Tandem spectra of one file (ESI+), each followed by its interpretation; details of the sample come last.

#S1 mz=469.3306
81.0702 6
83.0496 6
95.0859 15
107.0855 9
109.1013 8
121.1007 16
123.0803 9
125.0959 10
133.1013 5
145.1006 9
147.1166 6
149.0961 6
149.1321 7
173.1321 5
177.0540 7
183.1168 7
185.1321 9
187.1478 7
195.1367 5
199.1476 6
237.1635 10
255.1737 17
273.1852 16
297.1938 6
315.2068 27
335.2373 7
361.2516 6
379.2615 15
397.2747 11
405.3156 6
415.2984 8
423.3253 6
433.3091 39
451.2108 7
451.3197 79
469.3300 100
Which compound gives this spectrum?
Composition C30H45O4+; not identified further. Likely class: Steroids and steroid derivatives. Eluted at 5.1 min.
Assigned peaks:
81.0702: C6H9+
83.0496: C5H7O+
95.0859: C7H11+
107.0855: C8H11+
109.1013: C8H13+
123.0803: C8H11O+
133.1013: C10H13+
145.1006: C11H13+
147.1166: C11H15+
149.0961: C10H13O+
149.1321: C11H17+
173.1321: C13H17+
177.0540: C10H9O3+
183.1168: C14H15+
185.1321: C14H17+
187.1478: C14H19+
199.1476: C15H19+
237.1635: C18H21+
255.1737: C18H23O+
273.1852: C18H25O2+ (loss of C12H20O2)
335.2373: C24H31O+ (loss of C6H14O3)
379.2615: C26H35O2+ (loss of C4H10O2)
397.2747: C26H37O3+ (loss of C4H8O)
405.3156: C29H41O+ (loss of CH2O2 + H2O)
415.2984: C30H39O+ (loss of 3 H2O)
423.3253: C29H43O2+ (loss of CH2O2)
433.3091: C30H41O2+ (loss of 2 H2O)
451.3197: C30H43O3+ (loss of H2O)
469.3300: C30H45O4+ (precursor)

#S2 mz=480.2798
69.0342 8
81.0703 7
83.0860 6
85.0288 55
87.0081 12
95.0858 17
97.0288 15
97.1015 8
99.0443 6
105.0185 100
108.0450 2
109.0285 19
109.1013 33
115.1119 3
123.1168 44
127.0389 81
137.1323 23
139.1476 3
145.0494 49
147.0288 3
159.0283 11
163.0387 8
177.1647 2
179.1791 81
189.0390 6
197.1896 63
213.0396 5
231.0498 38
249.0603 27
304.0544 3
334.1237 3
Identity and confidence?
Ion C22H42NO10+, likely [M+NH4]+ of C22H38O10; structure open. Eluted at 5.0 min.
Assigned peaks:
69.0342: C4H5O+
81.0703: C6H9+
83.0860: C6H11+
85.0288: C4H5O2+
87.0081: C3H3O3+
95.0858: C7H11+
97.0288: C5H5O2+
97.1015: C7H13+
99.0443: C5H7O2+
105.0185: C3H5O4+
109.0285: C6H5O2+
109.1013: C8H13+
123.1168: C9H15+
127.0389: C6H7O3+
137.1323: C10H17+
145.0494: C6H9O4+
159.0283: C6H7O5+
163.0387: C9H7O3+
179.1791: C13H23+
189.0390: C7H9O6+
197.1896: C13H25O+
213.0396: C9H9O6+
231.0498: C9H11O7+
249.0603: C9H13O8+

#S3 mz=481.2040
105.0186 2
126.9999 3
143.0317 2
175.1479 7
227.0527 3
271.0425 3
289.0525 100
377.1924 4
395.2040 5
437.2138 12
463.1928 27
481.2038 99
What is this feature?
Ion C22H34NaO10+, likely [M+Na]+ of C22H34O10; structure open. Eluted at 5.0 min.
Possible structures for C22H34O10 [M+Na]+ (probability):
CC1=CC(O)CC(C)(C)C1C=CC(C)OC1OC(COC(=O)CC(=O)O)C(O)C(O)C1O (in silico) 0.10
CC1=C(C=CC(C)O)C(C)(C)CC(OC2OC(COC(=O)CC(=O)O)C(O)C(O)C2O)C1 (in silico) 0.04
not listed 0.86
Assigned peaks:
175.1479: C13H19+
289.0525: C9H14NaO9+ (loss of C13H20O)
377.1924: C19H30NaO6+ (loss of C3H4O4)
395.2040: C19H32NaO7+ (loss of C3H2O3)
437.2138: C21H34NaO8+ (loss of CO2)
463.1928: C22H32NaO9+ (loss of H2O)
481.2038: C22H34NaO10+ (precursor)

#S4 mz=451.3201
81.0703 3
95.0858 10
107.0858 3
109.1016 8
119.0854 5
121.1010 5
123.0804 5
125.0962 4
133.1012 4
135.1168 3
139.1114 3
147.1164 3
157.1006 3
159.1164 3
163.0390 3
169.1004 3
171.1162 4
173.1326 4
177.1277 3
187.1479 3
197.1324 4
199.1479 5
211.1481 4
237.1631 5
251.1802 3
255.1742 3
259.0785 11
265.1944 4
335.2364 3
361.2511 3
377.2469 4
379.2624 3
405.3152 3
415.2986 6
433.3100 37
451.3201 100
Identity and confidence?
Composition C30H43O3+; not identified further. Possibly an in-source product of S1. Eluted at 5.1 min.
Assigned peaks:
81.0703: C6H9+
95.0858: C7H11+
107.0858: C8H11+
109.1016: C8H13+
119.0854: C9H11+
123.0804: C8H11O+
133.1012: C10H13+
135.1168: C10H15+
139.1114: C9H15O+
147.1164: C11H15+
157.1006: C12H13+
159.1164: C12H15+
163.0390: C9H7O3+
169.1004: C13H13+
171.1162: C13H15+
173.1326: C13H17+
177.1277: C12H17O+
187.1479: C14H19+
197.1324: C15H17+
199.1479: C15H19+
211.1481: C16H19+
237.1631: C18H21+
251.1802: C19H23+
255.1742: C18H23O+ (loss of C12H20O2)
265.1944: C20H25+ (loss of C10H18O3)
335.2364: C24H31O+ (loss of C6H12O2)
361.2511: C26H33O+ (loss of C4H10O2)
377.2469: C26H33O2+ (loss of C4H10O)
379.2624: C26H35O2+ (loss of C4H8O)
405.3152: C29H41O+ (loss of CH2O2)
415.2986: C30H39O+ (loss of 2 H2O)
433.3100: C30H41O2+ (loss of H2O)
451.3201: C30H43O3+ (precursor)

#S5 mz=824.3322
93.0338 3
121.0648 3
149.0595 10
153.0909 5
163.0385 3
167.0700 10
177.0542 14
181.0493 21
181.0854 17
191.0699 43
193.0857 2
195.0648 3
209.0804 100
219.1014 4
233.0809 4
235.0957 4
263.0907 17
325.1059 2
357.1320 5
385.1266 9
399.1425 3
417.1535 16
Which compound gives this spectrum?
Ion C39H54NO18+, likely [M+NH4]+ of C39H50O18; structure open. Likely class: Lignan glycosides. Eluted at 5.0 min.
Possible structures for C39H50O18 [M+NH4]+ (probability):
COc1cc(C2OCC3C(c4cc(OC)c(OC(CO)C(O)c5cc(OC)c(OC6OC(CO)C(O)C(O)C6O)c(OC)c5)c(OC)c4)OCC23)cc(OC)c1O 0.09
COc1cc(C(O)C(CO)Oc2c(OC)cc(C3OCC4C(c5cc(OC)c(OC6OC(CO)C(O)C(O)C6O)c(OC)c5)OCC34)cc2OC)cc(OC)c1O 0.07
not listed 0.84
Assigned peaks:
149.0595: C9H9O2+
153.0909: C9H13O2+
167.0700: C9H11O3+
177.0542: C10H9O3+
181.0493: C9H9O4+
181.0854: C10H13O3+
191.0699: C11H11O3+
209.0804: C11H13O4+
219.1014: C13H15O3+
263.0907: C14H15O5+
357.1320: C20H21O6+
385.1266: C21H21O7+
417.1535: C22H25O8+

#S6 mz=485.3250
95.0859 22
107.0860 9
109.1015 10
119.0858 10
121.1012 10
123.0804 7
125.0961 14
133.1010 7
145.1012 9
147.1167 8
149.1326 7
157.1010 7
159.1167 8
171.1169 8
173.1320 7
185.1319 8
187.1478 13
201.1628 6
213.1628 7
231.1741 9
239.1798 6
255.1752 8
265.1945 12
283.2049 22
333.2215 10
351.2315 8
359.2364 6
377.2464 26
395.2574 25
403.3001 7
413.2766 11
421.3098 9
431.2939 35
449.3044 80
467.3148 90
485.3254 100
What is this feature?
Composition C30H45O5+; not identified further. Eluted at 5.5 min.
Assigned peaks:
95.0859: C7H11+
107.0860: C8H11+
109.1015: C8H13+
119.0858: C9H11+
123.0804: C8H11O+
133.1010: C10H13+
145.1012: C11H13+
147.1167: C11H15+
149.1326: C11H17+
157.1010: C12H13+
159.1167: C12H15+
171.1169: C13H15+
173.1320: C13H17+
185.1319: C14H17+
187.1478: C14H19+
231.1741: C16H23O+
239.1798: C18H23+
255.1752: C18H23O+
265.1945: C20H25+
283.2049: C20H27O+
351.2315: C24H31O2+ (loss of C6H14O3)
395.2574: C26H35O3+ (loss of C4H10O2)
403.3001: C29H39O+ (loss of CH6O4)
421.3098: C29H41O2+ (loss of CH2O2 + H2O)
431.2939: C30H39O2+ (loss of 3 H2O)
449.3044: C30H41O3+ (loss of 2 H2O)
467.3148: C30H43O4+ (loss of H2O)
485.3254: C30H45O5+ (precursor)

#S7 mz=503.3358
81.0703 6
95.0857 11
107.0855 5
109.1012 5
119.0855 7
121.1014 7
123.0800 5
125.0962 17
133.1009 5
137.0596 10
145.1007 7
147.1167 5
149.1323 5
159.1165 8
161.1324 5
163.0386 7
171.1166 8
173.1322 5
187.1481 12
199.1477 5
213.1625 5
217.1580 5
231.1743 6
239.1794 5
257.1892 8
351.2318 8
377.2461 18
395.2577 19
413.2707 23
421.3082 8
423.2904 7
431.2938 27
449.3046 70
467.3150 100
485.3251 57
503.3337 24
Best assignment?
Composition C30H47O6+; not identified further. Eluted at 5.3 min.
Assigned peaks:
81.0703: C6H9+
95.0857: C7H11+
107.0855: C8H11+
109.1012: C8H13+
119.0855: C9H11+
123.0800: C8H11O+
133.1009: C10H13+
137.0596: C8H9O2+
145.1007: C11H13+
147.1167: C11H15+
149.1323: C11H17+
159.1165: C12H15+
161.1324: C12H17+
163.0386: C9H7O3+
171.1166: C13H15+
173.1322: C13H17+
187.1481: C14H19+
199.1477: C15H19+
217.1580: C15H21O+
231.1743: C16H23O+
239.1794: C18H23+
257.1892: C18H25O+
413.2707: C26H37O4+ (loss of C4H10O2)
423.2904: C28H39O3+ (loss of C2H8O3)
431.2938: C30H39O2+ (loss of H8O4)
449.3046: C30H41O3+ (loss of 3 H2O)
467.3150: C30H43O4+ (loss of 2 H2O)
485.3251: C30H45O5+ (loss of H2O)
503.3337: C30H47O6+ (precursor)

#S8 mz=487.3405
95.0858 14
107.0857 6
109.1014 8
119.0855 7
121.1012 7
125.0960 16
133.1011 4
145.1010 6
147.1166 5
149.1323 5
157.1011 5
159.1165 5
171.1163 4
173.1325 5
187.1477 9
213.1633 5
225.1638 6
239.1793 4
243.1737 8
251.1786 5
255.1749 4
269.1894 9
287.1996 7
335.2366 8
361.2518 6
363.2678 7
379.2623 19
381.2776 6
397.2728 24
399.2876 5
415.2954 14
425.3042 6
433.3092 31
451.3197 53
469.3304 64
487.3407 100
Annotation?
Composition C30H47O5+; not identified further. Likely class: Steroids and steroid derivatives. Eluted at 5.8 min.
Assigned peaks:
95.0858: C7H11+
107.0857: C8H11+
109.1014: C8H13+
119.0855: C9H11+
133.1011: C10H13+
145.1010: C11H13+
147.1166: C11H15+
149.1323: C11H17+
157.1011: C12H13+
159.1165: C12H15+
171.1163: C13H15+
173.1325: C13H17+
187.1477: C14H19+
213.1633: C16H21+
225.1638: C17H21+
239.1793: C18H23+
243.1737: C17H23O+
251.1786: C19H23+
255.1749: C18H23O+
269.1894: C19H25O+
287.1996: C19H27O2+
381.2776: C26H37O2+ (loss of C4H10O3)
397.2728: C26H37O3+ (loss of C4H10O2)
425.3042: C28H41O3+ (loss of C2H6O2)
433.3092: C30H41O2+ (loss of 3 H2O)
451.3197: C30H43O3+ (loss of 2 H2O)
469.3304: C30H45O4+ (loss of H2O)
487.3407: C30H47O5+ (precursor)

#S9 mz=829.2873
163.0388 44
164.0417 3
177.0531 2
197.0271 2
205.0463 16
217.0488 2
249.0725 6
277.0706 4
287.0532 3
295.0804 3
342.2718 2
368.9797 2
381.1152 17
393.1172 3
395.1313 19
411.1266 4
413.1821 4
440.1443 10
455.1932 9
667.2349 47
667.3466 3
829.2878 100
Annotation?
Ion C39H50NaO18+, likely [M+Na]+ of C39H50O18; structure open. Likely class: Lignan glycosides. Eluted at 5.0 min.
Possible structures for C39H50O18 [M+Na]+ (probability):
COc1cc(C2OCC3C(c4cc(OC)c(OC(CO)C(O)c5cc(OC)c(OC6OC(CO)C(O)C(O)C6O)c(OC)c5)c(OC)c4)OCC23)cc(OC)c1O 0.29
COc1cc(C(O)C(CO)Oc2c(OC)cc(C3OCC4C(c5cc(OC)c(OC6OC(CO)C(O)C(O)C6O)c(OC)c5)OCC34)cc2OC)cc(OC)c1O 0.07
COc1cc(C2OCC3C(c4cc(OC)c(OC(CO)C(O)c5ccc(OC)c(OC6OC(CO)C(O)C(O)C6O)c5OC)c(OC)c4)OCC23)cc(OC)c1O (in silico) 0.03
not listed 0.61
Assigned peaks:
163.0388: C9H7O3+
177.0531: C8H10NaO3+
205.0463: C9H10NaO4+
217.0488: C12H9O4+
249.0725: C11H14NaO5+
277.0706: C14H13O6+
287.0532: C13H12NaO6+
368.9797: C6H9O18+
381.1152: C16H22NaO9+
395.1313: C17H24NaO9+
411.1266: C17H24NaO10+
413.1821: C20H29O9+
440.1443: C22H25NaO8+•
455.1932: C22H31O10+
667.2349: C33H40NaO13+ (loss of C6H10O5)
829.2878: C39H50NaO18+ (precursor)

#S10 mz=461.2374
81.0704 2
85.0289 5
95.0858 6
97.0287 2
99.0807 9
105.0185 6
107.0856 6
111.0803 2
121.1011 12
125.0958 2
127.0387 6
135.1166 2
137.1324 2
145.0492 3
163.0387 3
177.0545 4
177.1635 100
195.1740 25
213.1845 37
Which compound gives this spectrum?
Composition C22H37O10+; not identified further. Eluted at 5.0 min.
Assigned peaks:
85.0289: C4H5O2+
95.0858: C7H11+
99.0807: C6H11O+
105.0185: C3H5O4+
107.0856: C8H11+
127.0387: C6H7O3+
177.1635: C13H21+
195.1740: C13H23O+
213.1845: C13H25O2+

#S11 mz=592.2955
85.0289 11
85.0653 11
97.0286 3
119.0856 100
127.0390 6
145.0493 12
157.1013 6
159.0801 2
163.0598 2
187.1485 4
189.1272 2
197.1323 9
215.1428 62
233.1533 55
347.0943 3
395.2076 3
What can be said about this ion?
Ion C27H46NO13+, likely [M+NH4]+ of C27H42O13; structure open. Eluted at 5.1 min.
Assigned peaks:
85.0289: C4H5O2+
85.0653: C5H9O+
119.0856: C9H11+
127.0390: C6H7O3+
145.0493: C6H9O4+
157.1013: C12H13+
187.1485: C14H19+
197.1323: C15H17+
215.1428: C15H19O+
233.1533: C15H21O2+

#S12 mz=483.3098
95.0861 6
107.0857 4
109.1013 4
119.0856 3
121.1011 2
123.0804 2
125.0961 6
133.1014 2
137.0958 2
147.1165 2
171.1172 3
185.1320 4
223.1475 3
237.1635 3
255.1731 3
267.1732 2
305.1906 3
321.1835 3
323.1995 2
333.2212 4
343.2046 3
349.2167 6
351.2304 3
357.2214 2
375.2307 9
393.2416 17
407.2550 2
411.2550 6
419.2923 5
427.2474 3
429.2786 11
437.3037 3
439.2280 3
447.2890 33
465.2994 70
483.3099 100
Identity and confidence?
Composition C30H43O5+; not identified further. Likely class: Steroids and steroid derivatives. Eluted at 5.3 min.
Assigned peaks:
95.0861: C7H11+
107.0857: C8H11+
109.1013: C8H13+
119.0856: C9H11+
185.1320: C14H17+
305.1906: C22H25O+ (loss of C8H18O4)
333.2212: C24H29O+ (loss of C6H14O4)
349.2167: C24H29O2+ (loss of C6H14O3)
351.2304: C24H31O2+ (loss of C6H12O3)
393.2416: C26H33O3+ (loss of C4H10O2)
411.2550: C26H35O4+ (loss of C4H8O)
427.2474: C26H35O5+ (loss of C4H8)
429.2786: C30H37O2+ (loss of 3 H2O)
437.3037: C29H41O3+ (loss of CH2O2)
447.2890: C30H39O3+ (loss of 2 H2O)
465.2994: C30H41O4+ (loss of H2O)
483.3099: C30H43O5+ (precursor)

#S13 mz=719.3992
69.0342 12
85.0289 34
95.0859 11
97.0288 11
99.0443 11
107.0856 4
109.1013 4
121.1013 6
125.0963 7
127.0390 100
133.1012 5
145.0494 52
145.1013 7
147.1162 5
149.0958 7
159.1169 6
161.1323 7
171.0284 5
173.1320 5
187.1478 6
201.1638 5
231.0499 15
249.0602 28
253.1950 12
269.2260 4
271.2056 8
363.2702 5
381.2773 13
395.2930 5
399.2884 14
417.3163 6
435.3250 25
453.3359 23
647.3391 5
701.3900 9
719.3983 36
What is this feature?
Composition C39H59O12+; not identified further. Eluted at 6.0 min.
Assigned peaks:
69.0342: C4H5O+
85.0289: C4H5O2+
95.0859: C7H11+
97.0288: C5H5O2+
99.0443: C5H7O2+
107.0856: C8H11+
127.0390: C6H7O3+
133.1012: C10H13+
145.0494: C6H9O4+
145.1013: C11H13+
147.1162: C11H15+
149.0958: C10H13O+
159.1169: C12H15+
161.1323: C12H17+
171.0284: C7H7O5+
173.1320: C13H17+
187.1478: C14H19+
201.1638: C15H21+
231.0499: C9H11O7+
249.0602: C9H13O8+
253.1950: C19H25+
269.2260: C20H29+
271.2056: C19H27O+
363.2702: C26H35O+
381.2773: C26H37O2+
395.2930: C27H39O2+
399.2884: C26H39O3+
417.3163: C30H41O+
435.3250: C30H43O2+
453.3359: C30H45O3+
701.3900: C39H57O11+ (loss of H2O)
719.3983: C39H59O12+ (precursor)

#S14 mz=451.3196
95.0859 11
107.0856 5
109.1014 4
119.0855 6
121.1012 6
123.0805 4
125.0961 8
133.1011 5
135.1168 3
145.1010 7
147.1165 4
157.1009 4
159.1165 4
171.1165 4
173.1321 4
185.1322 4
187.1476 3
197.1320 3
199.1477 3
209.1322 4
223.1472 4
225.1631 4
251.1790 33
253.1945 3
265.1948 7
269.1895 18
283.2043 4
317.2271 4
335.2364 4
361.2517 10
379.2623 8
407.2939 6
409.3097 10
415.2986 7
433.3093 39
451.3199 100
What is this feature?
Composition C30H43O3+; not identified further. Eluted at 6.1 min.
Assigned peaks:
95.0859: C7H11+
107.0856: C8H11+
109.1014: C8H13+
119.0855: C9H11+
123.0805: C8H11O+
133.1011: C10H13+
135.1168: C10H15+
145.1010: C11H13+
147.1165: C11H15+
157.1009: C12H13+
159.1165: C12H15+
171.1165: C13H15+
173.1321: C13H17+
185.1322: C14H17+
187.1476: C14H19+
197.1320: C15H17+
199.1477: C15H19+
209.1322: C16H17+
223.1472: C17H19+
225.1631: C17H21+
251.1790: C19H23+
253.1945: C19H25+ (loss of C11H18O3)
265.1948: C20H25+ (loss of C10H18O3)
269.1895: C19H25O+ (loss of C11H18O2)
317.2271: C24H29+ (loss of C6H14O3)
335.2364: C24H31O+ (loss of C6H12O2)
361.2517: C26H33O+ (loss of C4H10O2)
379.2623: C26H35O2+ (loss of C4H8O)
407.2939: C28H39O2+ (loss of C2H4O)
409.3097: C28H41O2+ (loss of C2H2O)
415.2986: C30H39O+ (loss of 2 H2O)
433.3093: C30H41O2+ (loss of H2O)
451.3199: C30H43O3+ (precursor)

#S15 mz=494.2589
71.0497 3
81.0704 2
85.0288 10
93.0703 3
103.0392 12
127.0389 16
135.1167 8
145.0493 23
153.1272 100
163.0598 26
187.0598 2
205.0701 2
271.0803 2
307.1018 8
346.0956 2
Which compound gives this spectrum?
Ion C22H40NO11+, likely [M+NH4]+ of C22H36O11; structure open. Eluted at 5.1 min.
Assigned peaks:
85.0288: C4H5O2+
103.0392: C4H7O3+
127.0389: C6H7O3+
135.1167: C10H15+
145.0493: C6H9O4+
153.1272: C10H17O+
163.0598: C6H11O5+
307.1018: C12H19O9+ (loss of C10H21NO2)

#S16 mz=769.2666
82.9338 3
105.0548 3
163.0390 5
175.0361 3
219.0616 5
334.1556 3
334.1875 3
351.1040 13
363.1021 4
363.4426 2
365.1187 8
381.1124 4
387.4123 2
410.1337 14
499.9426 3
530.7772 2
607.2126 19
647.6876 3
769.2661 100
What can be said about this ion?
Ion C37H46NaO16+, likely [M+Na]+ of C37H46O16; structure open. Eluted at 5.0 min.
Possible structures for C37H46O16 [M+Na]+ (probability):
COc1cc(C2OCC3C(c4cc(OC)c(OC(CO)C(O)c5ccc(OC6OC(CO)C(O)C(O)C6O)c(OC)c5)c(OC)c4)OCC23)ccc1O (in silico) 0.14
COc1cc(C2OC(c3cc(OC)c(OC(CO)C(O)c4ccc(OC5OC(CO)C(O)C(O)C5O)c(OC)c4)c(OC)c3)C3COCC23)ccc1O 0.04
not listed 0.82
Assigned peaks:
105.0548: C4H9O3+
163.0390: C9H7O3+
175.0361: C8H8NaO3+
351.1040: C15H20NaO8+
363.1021: C25H15O3+
365.1187: C25H17O3+
381.1124: C25H17O4+
410.1337: C21H23NaO7+•
607.2126: C31H36NaO11+ (loss of C6H10O5)
769.2661: C37H46NaO16+ (precursor)

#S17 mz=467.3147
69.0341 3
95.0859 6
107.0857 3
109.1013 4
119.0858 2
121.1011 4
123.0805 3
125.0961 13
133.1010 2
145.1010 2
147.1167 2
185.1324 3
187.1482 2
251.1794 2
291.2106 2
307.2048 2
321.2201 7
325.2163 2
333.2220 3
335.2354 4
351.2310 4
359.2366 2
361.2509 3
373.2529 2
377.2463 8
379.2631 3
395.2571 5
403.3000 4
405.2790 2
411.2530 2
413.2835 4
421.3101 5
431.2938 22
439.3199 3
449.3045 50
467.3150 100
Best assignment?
Composition C30H43O4+; not identified further. Eluted at 5.3 min.
Assigned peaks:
69.0341: C4H5O+
95.0859: C7H11+
107.0857: C8H11+
109.1013: C8H13+
119.0858: C9H11+
123.0805: C8H11O+
133.1010: C10H13+
145.1010: C11H13+
147.1167: C11H15+
185.1324: C14H17+
187.1482: C14H19+
307.2048: C22H27O+ (loss of C8H16O3)
321.2201: C23H29O+ (loss of C7H14O3)
325.2163: C22H29O2+ (loss of C8H14O2)
333.2220: C24H29O+ (loss of C6H14O3)
351.2310: C24H31O2+ (loss of C6H12O2)
377.2463: C26H33O2+ (loss of C4H10O2)
379.2631: C26H35O2+ (loss of C4H8O2)
395.2571: C26H35O3+ (loss of C4H8O)
403.3000: C29H39O+ (loss of CH2O2 + H2O)
411.2530: C26H35O4+ (loss of C4H8)
413.2835: C30H37O+ (loss of 3 H2O)
421.3101: C29H41O2+ (loss of CH2O2)
431.2938: C30H39O2+ (loss of 2 H2O)
439.3199: C29H43O3+ (loss of CO)
449.3045: C30H41O3+ (loss of H2O)
467.3150: C30H43O4+ (precursor)

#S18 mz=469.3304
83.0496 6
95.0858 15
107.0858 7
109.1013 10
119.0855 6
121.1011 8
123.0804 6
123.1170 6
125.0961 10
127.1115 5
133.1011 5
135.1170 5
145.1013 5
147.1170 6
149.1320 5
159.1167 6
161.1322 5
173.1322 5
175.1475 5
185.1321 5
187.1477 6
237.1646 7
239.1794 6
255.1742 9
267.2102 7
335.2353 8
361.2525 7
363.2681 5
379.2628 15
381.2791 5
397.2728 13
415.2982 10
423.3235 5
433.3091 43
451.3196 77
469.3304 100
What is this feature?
Composition C30H45O4+; not identified further. Likely class: Steroids and steroid derivatives. Eluted at 5.5 min.
Assigned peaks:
83.0496: C5H7O+
95.0858: C7H11+
107.0858: C8H11+
109.1013: C8H13+
119.0855: C9H11+
123.0804: C8H11O+
123.1170: C9H15+
127.1115: C8H15O+
133.1011: C10H13+
135.1170: C10H15+
145.1013: C11H13+
147.1170: C11H15+
149.1320: C11H17+
159.1167: C12H15+
161.1322: C12H17+
173.1322: C13H17+
175.1475: C13H19+
185.1321: C14H17+
187.1477: C14H19+
237.1646: C18H21+
239.1794: C18H23+
255.1742: C18H23O+
267.2102: C20H27+
363.2681: C26H35O+ (loss of C4H10O3)
379.2628: C26H35O2+ (loss of C4H10O2)
381.2791: C26H37O2+ (loss of C4H8O2)
397.2728: C26H37O3+ (loss of C4H8O)
415.2982: C30H39O+ (loss of 3 H2O)
433.3091: C30H41O2+ (loss of 2 H2O)
451.3196: C30H43O3+ (loss of H2O)
469.3304: C30H45O4+ (precursor)

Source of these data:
Source: Actaea racemosa
Acquired on: Orbitrap Fusion
Material: stem
Setting: botanical garden, adult live plants
Data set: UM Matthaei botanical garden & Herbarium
